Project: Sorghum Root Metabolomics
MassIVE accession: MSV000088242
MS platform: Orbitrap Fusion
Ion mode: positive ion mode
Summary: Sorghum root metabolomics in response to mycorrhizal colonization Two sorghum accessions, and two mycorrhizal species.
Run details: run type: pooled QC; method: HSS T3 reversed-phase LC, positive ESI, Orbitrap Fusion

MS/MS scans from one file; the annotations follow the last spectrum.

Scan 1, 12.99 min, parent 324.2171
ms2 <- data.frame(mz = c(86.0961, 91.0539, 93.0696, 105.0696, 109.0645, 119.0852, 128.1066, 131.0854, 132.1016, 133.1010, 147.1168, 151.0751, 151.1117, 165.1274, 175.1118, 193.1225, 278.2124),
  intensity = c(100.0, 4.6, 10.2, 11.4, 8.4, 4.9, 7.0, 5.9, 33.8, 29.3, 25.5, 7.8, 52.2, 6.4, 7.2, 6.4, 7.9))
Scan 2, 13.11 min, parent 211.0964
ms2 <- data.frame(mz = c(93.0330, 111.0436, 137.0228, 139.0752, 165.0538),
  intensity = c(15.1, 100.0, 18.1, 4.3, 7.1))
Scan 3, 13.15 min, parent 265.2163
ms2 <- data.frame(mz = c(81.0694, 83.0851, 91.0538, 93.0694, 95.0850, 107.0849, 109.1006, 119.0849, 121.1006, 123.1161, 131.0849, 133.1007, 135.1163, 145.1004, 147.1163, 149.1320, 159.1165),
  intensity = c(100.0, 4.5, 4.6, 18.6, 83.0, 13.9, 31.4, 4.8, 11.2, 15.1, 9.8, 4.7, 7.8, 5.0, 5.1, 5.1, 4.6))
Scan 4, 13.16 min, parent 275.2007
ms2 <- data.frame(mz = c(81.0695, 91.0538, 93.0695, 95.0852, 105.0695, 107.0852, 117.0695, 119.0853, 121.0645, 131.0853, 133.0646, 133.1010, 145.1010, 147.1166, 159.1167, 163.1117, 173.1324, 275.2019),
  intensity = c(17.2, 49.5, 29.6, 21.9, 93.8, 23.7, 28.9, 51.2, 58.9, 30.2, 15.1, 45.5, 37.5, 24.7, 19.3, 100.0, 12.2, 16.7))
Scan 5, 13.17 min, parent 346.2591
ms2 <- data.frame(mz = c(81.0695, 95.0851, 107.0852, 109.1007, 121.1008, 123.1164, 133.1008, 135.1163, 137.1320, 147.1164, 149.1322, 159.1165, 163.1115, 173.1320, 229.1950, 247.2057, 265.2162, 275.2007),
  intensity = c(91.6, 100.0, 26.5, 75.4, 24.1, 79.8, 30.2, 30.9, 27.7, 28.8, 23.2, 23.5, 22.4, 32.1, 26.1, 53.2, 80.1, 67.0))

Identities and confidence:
1 (324.2171): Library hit: JA-L-Ile; C18H29NO4; [M+H]+; CCC=CCC1C(=O)CCC1CC(=O)NC(C(=O)O)C(C)CC. A positional isomer or stereoisomer could give the same spectrum. Belongs to Organic acids and derivatives / Carboxylic acids and derivatives.
2 (211.0964): C11H15O4+; most likely C11H14O4 as [M+H]+. No structure assigned. Class: Benzene and substituted derivatives.
Structure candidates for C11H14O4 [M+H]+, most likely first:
- 0.30 3,4-Diethoxybenzoic acid, CCOc1ccc(C(=O)O)cc1OCC
- 0.70 something else
3 (265.2163): Ion formula C17H29O2+; adduct and structure open.
4 (275.2007): Ion formula C18H27O2+; adduct and structure open.
5 (346.2591): C18H36NO5+; most likely C18H32O5 as [M+NH4]+. No structure assigned. Class: Fatty Acyls.
